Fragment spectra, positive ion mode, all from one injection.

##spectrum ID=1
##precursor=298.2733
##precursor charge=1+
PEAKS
62.060 ... 1000 <C2H8NO+>
298.273 ... 191 <C18H36NO2+ precursor>
278.335 ... 91
281.247 ... 73 <C18H33O2+ loss of NH3>
94.004 ... 68
81.095 ... 68
99.975 ... 65
131.133 ... 62
Level 3: NAE 16:1 | C18H35NO2 | [M+H]+. RT = 17.2 min

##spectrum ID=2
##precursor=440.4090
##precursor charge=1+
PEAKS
440.409 ... 1000 <C27H54NO3+ precursor>
340.320 ... 510 <C21H42NO2+ loss of C6H12O>
283.263 ... 204 <C18H35O2+ loss of C9H19NO>
62.061 ... 160 <C2H8NO+>
300.288 ... 101 <C18H38NO2+ loss of C9H16O>
85.065 ... 97 <C5H9O+>
102.091 ... 91 <C5H12NO+>
179.156 ... 73
123.116 ... 64 <C9H15+>
304.048 ... 60
179.123 ... 44
94.038 ... 40
184.011 ... 37
169.214 ... 36
66.003 ... 35
100.129 ... 35
57.070 ... 34 <C4H9+>
177.175 ... 34
67.011 ... 34
123.967 ... 33
Ion C27H54NO3+, likely [M+H]+ of C27H53NO3; structure open. RT = 17.0 min.
Ranked candidates for C27H53NO3 [M+H]+: CCCCCCCCCCCCCCCC(=O)OCCN1C(C)(C)CC(O)CC1(C)C (in silico): 0.20; something else: 0.80

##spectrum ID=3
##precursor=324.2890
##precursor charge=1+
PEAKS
62.060 ... 1000 <C2H8NO+>
324.289 ... 286 <C20H38NO2+ precursor>
304.042 ... 81
179.158 ... 63
179.124 ... 63
81.070 ... 61 <C6H9+>
179.109 ... 47
95.086 ... 46 <C7H11+>
179.829 ... 45
179.168 ... 44
67.055 ... 43 <C5H7+>
211.050 ... 43
141.019 ... 40
70.985 ... 40
179.148 ... 40
102.954 ... 38
317.226 ... 38
104.916 ... 35
94.005 ... 34
NAE 18:2, C20H37NO2, [M+H]+; N-acylethanolamine by its class-specific fragments. RT = 17.0 min

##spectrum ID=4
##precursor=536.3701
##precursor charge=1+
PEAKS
104.107 ... 1000 <C5H14NO+>
184.073 ... 982 <C5H15NO4P+>
536.370 ... 809 <C27H55NO7P+ precursor>
86.097 ... 161 <C5H12N+>
223.844 ... 96
60.081 ... 91 <C3H10N+>
304.053 ... 64
179.145 ... 59
124.999 ... 58 <C2H6O4P+>
179.154 ... 39
155.062 ... 35
135.080 ... 31
LPC 19:1, C27H54NO7P, [M+H]+; lysophosphatidylcholine by its class-specific fragments. RT = 17.2 min

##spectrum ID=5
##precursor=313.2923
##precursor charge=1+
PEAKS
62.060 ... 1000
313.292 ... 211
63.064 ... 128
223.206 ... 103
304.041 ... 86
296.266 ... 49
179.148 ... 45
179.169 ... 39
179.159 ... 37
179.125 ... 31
Unassigned. RT = 16.9 min

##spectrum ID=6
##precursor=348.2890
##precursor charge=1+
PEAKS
62.061 ... 1000 <C2H8NO+>
348.289 ... 471 <C22H38NO2+ precursor>
287.237 ... 117 <C20H31O+ loss of C2H7NO>
203.179 ... 99 <C15H23+ loss of C7H15NO2>
304.049 ... 89
121.101 ... 78 <C9H13+>
67.055 ... 66 <C5H7+>
269.225 ... 62 <C20H29+ loss of C2H9NO2>
179.154 ... 58
105.070 ... 53 <C8H9+>
95.085 ... 50 <C7H11+>
179.130 ... 50
245.226 ... 49 <C18H29+ loss of C4H9NO2>
119.085 ... 47 <C9H11+>
81.070 ... 45 <C6H9+>
107.085 ... 44 <C8H11+>
69.070 ... 44 <C5H9+>
135.075 ... 41
91.054 ... 40 <C7H7+>
133.101 ... 37
144.101 ... 37
147.116 ... 36
Fragments are those of a N-acylethanolamine. Mass fits NAE 20:4, C22H37NO2, as [M+H]+. RT = 16.8 min

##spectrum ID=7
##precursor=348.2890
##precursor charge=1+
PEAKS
62.060 ... 1000 <C2H8NO+>
348.289 ... 483 <C22H38NO2+ precursor>
95.085 ... 151 <C7H11+>
81.070 ... 98 <C6H9+>
109.101 ... 98 <C8H13+>
67.055 ... 96 <C5H7+>
245.226 ... 95 <C18H29+ loss of C4H9NO2>
287.236 ... 90 <C20H31O+ loss of C2H7NO>
121.101 ... 70 <C9H13+>
269.226 ... 69 <C20H29+ loss of C2H9NO2>
179.154 ... 68
107.085 ... 64 <C8H11+>
182.117 ... 63 <C10H16NO2+ loss of C12H22>
93.070 ... 62 <C7H9+>
224.894 ... 61
161.132 ... 60 <C12H17+ loss of C10H21NO2>
133.101 ... 59 <C10H13+>
304.045 ... 54
184.133 ... 52 <C10H18NO2+ loss of C12H20>
155.053 ... 45
57.071 ... 44 <C4H9+>
79.054 ... 40
Lipid: NAE 20:4 (C22H37NO2, [M+H]+). RT = 17.0 min

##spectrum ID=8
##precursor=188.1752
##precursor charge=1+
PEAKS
72.081 ... 1000 <C4H10N+ loss of C5H12N2O>
100.076 ... 679 <C5H10NO+ loss of C4H12N2>
188.175 ... 469 <C9H22N3O+ precursor>
171.149 ... 433 <C9H19N2O+ loss of NH3>
114.091 ... 161 <C6H12NO+ loss of C3H10N2>
179.151 ... 115
58.066 ... 112 <C3H8N+ loss of C6H14N2O>
179.160 ... 105
179.097 ... 74
179.143 ... 68
179.117 ... 59
117.102 ... 59 <C5H13N2O+ loss of C4H9N>
131.117 ... 56 <C6H15N2O+ loss of C3H7N>
179.182 ... 55
118.048 ... 51
57.015 ... 47
94.040 ... 47
59.059 ... 44
Formula C9H21N3O, ion [M+H]+. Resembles N1-Acetylspermidine (CC(=O)NCCCNCCCCN) but not peak for peak; possibly an isomer. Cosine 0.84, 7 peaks. RT = 16.7 min

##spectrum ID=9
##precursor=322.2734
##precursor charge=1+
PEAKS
62.060 ... 1000 <C2H8NO+>
322.273 ... 273 <C20H36NO2+ precursor>
81.070 ... 100 <C6H9+>
179.177 ... 94
95.086 ... 85 <C7H11+>
179.169 ... 85
179.119 ... 78
179.132 ... 76
67.055 ... 73 <C5H7+>
304.052 ... 72
123.924 ... 70
211.065 ... 59
107.086 ... 58 <C8H11+>
159.118 ... 55
135.078 ... 55
182.094 ... 51
[M+H]+ of NAE 18:3, C20H35NO2 (rule-based lipid annotation). RT = 16.7 min

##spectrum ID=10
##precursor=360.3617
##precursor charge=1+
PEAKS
119.085 ... 1000 <C9H11+>
360.361 ... 722 <C25H46N+ precursor>
240.268 ... 117 <C16H34N+ loss of C9H12>
58.066 ... 80 <C3H8N+>
179.130 ... 68
179.152 ... 67
179.162 ... 67
225.103 ... 64
179.114 ... 59
304.052 ... 59
155.064 ... 54
94.030 ... 48
75.981 ... 47
97.871 ... 46
313.834 ... 45
304.036 ... 45
179.171 ... 41
135.079 ... 39
190.238 ... 38
68.918 ... 37
123.947 ... 35
94.017 ... 32
Ion formula C25H46N+; adduct and structure open. RT = 17.3 min

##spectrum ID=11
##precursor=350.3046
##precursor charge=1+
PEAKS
62.060 ... 1000 <C2H8NO+>
350.304 ... 697 <C22H40NO2+ precursor>
304.053 ... 164
179.153 ... 140
179.143 ... 137 <C12H19O+ loss of C10H21NO>
81.070 ... 116 <C6H9+>
95.086 ... 113 <C7H11+>
109.101 ... 105 <C8H13+>
179.163 ... 75
206.849 ... 73
123.882 ... 72
137.850 ... 70
93.959 ... 61
85.868 ... 58
182.932 ... 58
[M+H]+ of NAE 20:3, C22H39NO2 (rule-based lipid annotation). RT = 16.9 min

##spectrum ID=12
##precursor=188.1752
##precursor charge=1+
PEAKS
72.081 ... 1000 <C4H10N+ loss of C5H12N2O>
100.076 ... 731 <C5H10NO+ loss of C4H12N2>
188.175 ... 520 <C9H22N3O+ precursor>
171.149 ... 479 <C9H19N2O+ loss of NH3>
114.091 ... 219 <C6H12NO+ loss of C3H10N2>
179.145 ... 111
179.124 ... 87
58.066 ... 85 <C3H8N+ loss of C6H14N2O>
179.169 ... 81
179.137 ... 73
117.102 ... 66 <C5H13N2O+ loss of C4H9N>
123.974 ... 66
179.177 ... 64
112.112 ... 58 <C7H14N+ loss of C2H8N2O>
156.884 ... 54
[M+H]+ of N1-Acetylspermidine (C9H21N3O); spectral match. CC(=O)NCCCNCCCCN. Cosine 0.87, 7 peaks. RT = 17.2 min

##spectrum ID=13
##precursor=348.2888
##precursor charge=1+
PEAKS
62.060 ... 1000 <C2H8NO+>
348.289 ... 385 <C22H38NO2+ precursor>
287.236 ... 115 <C20H31O+ loss of C2H7NO>
203.179 ... 89 <C15H23+ loss of C7H15NO2>
81.070 ... 84 <C6H9+>
67.055 ... 75 <C5H7+>
121.101 ... 73 <C9H13+>
95.085 ... 72 <C7H11+>
269.226 ... 68 <C20H29+ loss of C2H9NO2>
93.070 ... 67 <C7H9+>
133.101 ... 60 <C10H13+>
105.070 ... 56 <C8H9+>
119.085 ... 55 <C9H11+>
245.226 ... 55 <C18H29+ loss of C4H9NO2>
107.085 ... 55 <C8H11+>
79.054 ... 39
91.054 ... 37
131.085 ... 36
69.070 ... 35
109.101 ... 34
135.116 ... 33
189.163 ... 33
Level 3: NAE 20:4 | C22H37NO2 | [M+H]+. RT = 16.7 min

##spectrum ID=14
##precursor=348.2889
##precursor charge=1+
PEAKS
62.060 ... 1000 <C2H8NO+>
348.289 ... 401 <C22H38NO2+ precursor>
287.237 ... 108 <C20H31O+ loss of C2H7NO>
81.070 ... 101 <C6H9+>
67.055 ... 93 <C5H7+>
203.179 ... 87 <C15H23+ loss of C7H15NO2>
179.150 ... 82
135.116 ... 74 <C10H15+>
121.101 ... 72 <C9H13+>
245.225 ... 69 <C18H29+ loss of C4H9NO2>
107.085 ... 66 <C8H11+>
93.070 ... 57 <C7H9+>
133.100 ... 57 <C10H13+>
269.227 ... 56
179.158 ... 54
228.762 ... 51
79.054 ... 50 <C6H7+>
251.174 ... 48
135.072 ... 47
123.923 ... 46
250.230 ... 44
179.114 ... 43
Level 3: NAE 20:4 | C22H37NO2 | [M+H]+. RT = 16.9 min

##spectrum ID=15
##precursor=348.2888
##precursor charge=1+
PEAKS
62.060 ... 1000 <C2H8NO+>
348.289 ... 413 <C22H38NO2+ precursor>
287.236 ... 122 <C20H31O+ loss of C2H7NO>
67.055 ... 92 <C5H7+>
203.179 ... 86 <C15H23+ loss of C7H15NO2>
269.225 ... 75 <C20H29+ loss of C2H9NO2>
95.085 ... 70 <C7H11+>
81.070 ... 70 <C6H9+>
121.101 ... 70 <C9H13+>
133.101 ... 68 <C10H13+>
93.070 ... 65 <C7H9+>
119.085 ... 61 <C9H11+>
105.070 ... 59 <C8H9+>
107.085 ... 49 <C8H11+>
245.225 ... 44 <C18H29+ loss of C4H9NO2>
147.116 ... 31
135.117 ... 30
Level 3: NAE 20:4 | C22H37NO2 | [M+H]+. The chain is known only by its carbons and double bonds. RT = 16.8 min

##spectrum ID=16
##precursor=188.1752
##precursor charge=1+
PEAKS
72.081 ... 1000 <C4H10N+ loss of C5H12N2O>
100.076 ... 799 <C5H10NO+ loss of C4H12N2>
171.149 ... 607 <C9H19N2O+ loss of NH3>
188.175 ... 509 <C9H22N3O+ precursor>
114.091 ... 180 <C6H12NO+ loss of C3H10N2>
58.066 ... 118 <C3H8N+ loss of C6H14N2O>
179.154 ... 103
179.120 ... 100
179.144 ... 97
179.163 ... 67
93.958 ... 59
179.107 ... 52
179.110 ... 51
[M+H]+ of C9H21N3O. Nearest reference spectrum N1-Acetylspermidine, C(CCNCCCCN)NC(C)=O; the fit is partial, so an isomer is as likely. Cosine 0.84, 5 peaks. RT = 17.0 min

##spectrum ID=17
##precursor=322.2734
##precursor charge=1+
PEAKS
62.061 ... 1000 <C2H8NO+>
322.273 ... 245 <C20H36NO2+ precursor>
179.120 ... 102
227.939 ... 94
67.054 ... 82 <C5H7+>
179.134 ... 79
261.221 ... 74 <C18H29O+ loss of C2H7NO>
81.070 ... 73 <C6H9+>
95.086 ... 72 <C7H11+>
179.156 ... 72
140.106 ... 71 <C8H14NO+ loss of C12H22O>
121.101 ... 69 <C9H13+>
190.095 ... 66
163.148 ... 65 <C12H19+ loss of C8H17NO2>
123.982 ... 65
93.070 ... 65 <C7H9+>
137.860 ... 65
67.985 ... 64
135.088 ... 62
69.930 ... 60
182.920 ... 59
123.977 ... 58
[M+H]+ of NAE 18:3, C20H35NO2 (rule-based lipid annotation). RT = 16.8 min

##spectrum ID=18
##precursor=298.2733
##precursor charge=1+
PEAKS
62.060 ... 1000 <C2H8NO+>
298.273 ... 302 <C18H36NO2+ precursor>
225.116 ... 122
179.147 ... 71
179.155 ... 68
179.125 ... 55
296.232 ... 52
249.109 ... 48
127.155 ... 45
164.082 ... 45
158.042 ... 44
160.834 ... 42
221.192 ... 41
52.081 ... 40
222.088 ... 39
[M+H]+ of NAE 16:1, C18H35NO2 (rule-based lipid annotation). RT = 17.0 min

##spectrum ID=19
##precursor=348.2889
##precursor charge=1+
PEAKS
62.060 ... 1000 <C2H8NO+>
348.289 ... 298 <C22H38NO2+ precursor>
287.235 ... 123 <C20H31O+ loss of C2H7NO>
105.070 ... 117 <C8H9+>
179.156 ... 115
203.179 ... 97 <C15H23+ loss of C7H15NO2>
93.070 ... 88 <C7H9+>
68.919 ... 82
179.133 ... 81
179.165 ... 79
81.070 ... 76 <C6H9+>
304.054 ... 69
179.148 ... 68
304.037 ... 65
179.118 ... 63
238.825 ... 63
144.101 ... 62 <C7H14NO2+>
67.055 ... 62 <C5H7+>
323.888 ... 56
94.897 ... 53
344.133 ... 52
Lipid: NAE 20:4 (C22H37NO2, [M+H]+). RT = 16.9 min

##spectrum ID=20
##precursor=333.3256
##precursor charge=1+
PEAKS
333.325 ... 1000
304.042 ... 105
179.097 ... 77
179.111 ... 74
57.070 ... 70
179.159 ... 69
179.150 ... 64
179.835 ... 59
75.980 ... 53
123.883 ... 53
No confident match or formula. RT = 16.9 min

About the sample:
Sample metadata: method: positive ionization, MS/MS, C18 HPLC-HRMS; run type: pooled QC
Title: Comparative metabolomics with Metaboseek reveals functions of peroxisomal alpha-oxidation in C. elegans
